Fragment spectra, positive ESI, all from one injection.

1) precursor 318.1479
271.9771 15
238.0160 3
228.1342 7 C10H18N3O3+
204.0979 7 C7H14N3O4+
201.1051 5 C9H17N2OS+
197.1286 8 C10H17N2O2+
188.9247 4
187.0712 7 C7H11N2O4+
185.1648 6 C10H21N2O+
185.1285 7 C9H17N2O2+
181.0860 6 C10H13O3+
171.1127 4 C8H15N2O2+
170.0448 5 C7H8NO4+
158.1369 4
157.1336 35 C8H17N2O+
153.1021 6 C8H13N2O+
148.0604 21 C5H10NO4+
144.0655 10 C6H10NO3+
143.1179 36 C7H15N2O+
130.0500 11 C5H8NO3+
129.1024 4
124.0396 4
121.0843 4
120.0810 32 C8H10N+
116.0708 6 C5H10NO2+
102.0553 28 C4H8NO2+
99.0445 33 C5H7O2+
97.0652 5 C6H9O+
87.1003 8
86.0970 100 C5H12N+
84.0814 5 C5H10N+
84.0450 8 C4H6NO+
83.0498 5 C5H7O+
75.0559 4
72.0815 12 C4H10N+
70.0658 23 C4H8N+
Likely formula C13H23N3O4S ([M+H]+, ion C13H24N3O4S+). Likely class: Carboxylic acids and derivatives. tR 0.5 min.

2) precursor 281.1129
281.1120 3 C13H17N2O5+ precursor
152.0705 15 C8H10NO2+
147.0763 16 C5H11N2O3+
131.0532 5
130.0499 100 C5H8NO3+
129.0659 18 C5H9N2O2+
120.0809 5 C8H10N+
108.0528 3
107.0494 31 C7H7O+
101.0713 4 C4H9N2O+
84.0449 19 C4H6NO+
83.0609 6 C4H7N2+
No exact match. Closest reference: FA 9:4 amide of glutamine ([M+H]+ 279.1339), shifted by +1.9793 (+O -CH2). So [M+H]+ of C13H16N2O5. tR 0.7 min.

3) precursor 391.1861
391.1859 100 C20H27N2O6+ precursor
373.1756 1 C20H25N2O5+
355.1651 1 C20H23N2O4+
298.1395 1
295.1438 1 C18H19N2O2+
285.1228 1
269.1280 1 C16H17N2O2+
215.1387 1 C10H19N2O3+
206.0810 1 C11H12NO3+
190.0863 1 C11H12NO2+
189.1231 1 C8H17N2O3+
186.1124 3 C9H16NO3+
176.0705 2 C10H10NO2+
168.1017 3 C9H14NO2+
167.0339 1 C8H7O4+
156.1018 1 C8H14NO2+
150.0913 1 C9H12NO+
150.0266 1
149.0232 10 C8H5O3+
132.0654 1 C5H10NO3+
130.0500 1 C5H8NO3+
124.0758 1 C7H10NO+
122.0965 1 C8H12N+
120.0809 1 C8H10N+
114.0551 1 C5H8NO2+
108.0810 2 C7H10N+
96.0811 1 C6H10N+
87.1002 1
86.0969 11 C5H12N+
82.0656 3 C5H8N+
72.0814 1 C4H10N+
71.0861 1 C5H11+
57.0706 1 C4H9+
Tentative composition C20H27N2O6+. Another ion of the same compound would help confirm this. tR 0.5 min.

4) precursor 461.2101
427.1823 5
343.1604 8 C13H27O10+
315.1655 4 C12H27O9+
298.1400 3
243.1033 11
242.0996 100 C9H17NNaO5+
233.1486 5
231.0815 4
230.0770 89
215.1390 7 C10H19N2O3+
213.0506 12 C8H9N2O5+
212.0663 22
202.0822 11
200.1392 3
195.0401 12 C8H7N2O4+
188.0661 3
185.0558 16 C7H9N2O4+
175.1194 4
170.0557 5
153.0520 3
148.0603 3
143.0450 5 C5H7N2O3+
130.9787 3
129.1024 5 C6H13N2O+
120.0658 4
116.0710 3
104.0534 3
102.0554 5 C4H8NO2+
88.0399 20 C3H6NO2+
86.0969 53 C5H12N+
84.0813 11 C5H10N+
75.0806 2
72.0814 3
70.0658 7 C4H8N+
70.0294 4 C3H4NO+
60.0451 3
Ion formula C18H34N2NaO10+; adduct and structure open. tR 0.6 min.

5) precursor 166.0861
166.0862 5 C9H12NO2+ precursor
149.0959 5
149.0595 5 C9H9O2+
148.0392 6
143.9969 4
131.0856 2
131.0491 3
125.9863 3
125.0959 3
125.0597 2
123.0806 3
121.1012 4
121.0842 10
121.0648 2
120.9810 3
120.0809 100 C8H10N+
109.0651 9 C7H9O+
107.0858 8 C8H11+
107.0495 3
103.0546 3
102.9706 9
95.0860 2
93.0704 4 C7H9+
91.0547 2
85.0653 6 C5H9O+
84.9602 68
81.0704 4 C6H9+
79.0548 5 C6H7+
59.0499 2
Ion formula C9H12NO2+; adduct and structure open. May be an in-source fragment. tR 0.7 min.

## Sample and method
Organism: Homo sapiens
MS platform: Q Exactive
Study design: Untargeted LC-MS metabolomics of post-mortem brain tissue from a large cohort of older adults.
Run details: material: brain tissue
Dataset: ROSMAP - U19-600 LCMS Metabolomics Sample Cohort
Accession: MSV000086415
